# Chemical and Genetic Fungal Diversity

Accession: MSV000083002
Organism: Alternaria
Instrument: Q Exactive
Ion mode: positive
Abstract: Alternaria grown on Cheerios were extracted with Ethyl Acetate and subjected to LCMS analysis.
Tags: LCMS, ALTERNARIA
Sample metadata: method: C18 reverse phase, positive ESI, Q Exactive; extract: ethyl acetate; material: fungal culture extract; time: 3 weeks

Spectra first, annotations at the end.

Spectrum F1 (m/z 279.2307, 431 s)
279.231  70 [C18H31O2+ (precursor)], 261.221  19 [C18H29O+ loss of H2O], 149.023  39, 147.117  15 [C11H15+ loss of C7H16O2], 137.132  21 [C10H17+ loss of C8H14O2], 135.117  18 [C10H15+ loss of C8H16O2], 123.117  34 [C9H15+ loss of C9H16O2], 121.101  17, 109.101  59 [C8H13+ loss of C10H18O2], 107.085  15 [C8H11+ loss of C10H20O2], 99.080  15 [C6H11O+ loss of C12H20O], 95.085  100 [C7H11+ loss of C11H20O2], 93.070  16 [C7H9+ loss of C11H22O2], 83.085  13 [C6H11+ loss of C12H20O2], 81.070  97 [C6H9+ loss of C12H22O2], 71.085  14 [C5H11+], 69.070  18 [C5H9+], 67.054  65 [C5H7+]
Spectrum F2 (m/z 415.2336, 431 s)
415.234  30 [C22H31N4O4+ (precursor)], 312.170  64 [C18H22N3O2+ loss of C4H9NO2], 302.149  19 [C16H20N3O3+ loss of C6H11NO], 273.221  49 [C19H29O+ loss of C3H2N4O3], 272.208  28, 271.204  18 [C17H25N3+•], 271.154  38, 256.180  27 [C16H22N3+ loss of C6H9NO4], 255.210  29 [C19H27+ loss of C3H4N4O4], 199.144  24 [C10H19N2O2+], 171.149  26 [C9H19N2O+], 161.132  18 [C12H17+], 121.065  26 [C8H9O+], 119.085  23 [C9H11+], 89.060  23, 71.085  19 [C5H11+], 60.045  24 [C2H6NO+], 58.065  100 [C3H8N+]
Spectrum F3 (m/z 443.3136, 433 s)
425.305  27 [C28H41O3+ loss of H2O], 317.246  15 [C21H33O2+ loss of C7H10O2], 315.231  12 [C21H31O2+ loss of C7H12O2], 193.122  17 [C12H17O2+], 191.106  21 [C12H15O2+], 177.091  10 [C11H13O2+], 147.117  8 [C11H15+], 145.101  8 [C11H13+], 125.132  13 [C9H17+], 119.085  8 [C9H11+], 109.101  11 [C8H13+], 107.085  11 [C8H11+], 95.085  12 [C7H11+], 93.070  8 [C7H9+], 83.085  29 [C6H11+], 81.070  15 [C6H9+], 69.070  100 [C5H9+], 57.070  18 [C4H9+]

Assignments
F1 (279.2307): The ion is C18H31O2+. Likely class: Fatty Acyls. Possibly formed in the source.
F2 (415.2336): [M+H]+ of C22H30N4O4: Tentoxin, CC(C)CC1NC(=O)C(C)N(C)C(=O)CNC(=O)C(=Cc2ccccc2)N(C)C1=O, or an isomer much like it.
Structure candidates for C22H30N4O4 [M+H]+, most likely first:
- Tentoxin, CC(C)CC1NC(=O)C(C)N(C)C(=O)CNC(=O)C(=Cc2ccccc2)N(C)C1=O, p=0.48
- CC(C)CC1NC(=O)C(=Cc2ccccc2)N(C)C(=O)CNC(=O)C(C)N(C)C1=O, p=0.06
- CCCCC1NC(=O)C(C)N(C)C(=O)CNC(=O)C(=Cc2ccccc2)N(C)C1=O, p=0.04
- something else, p=0.42
F3 (443.3136): The ion is C28H43O4+.
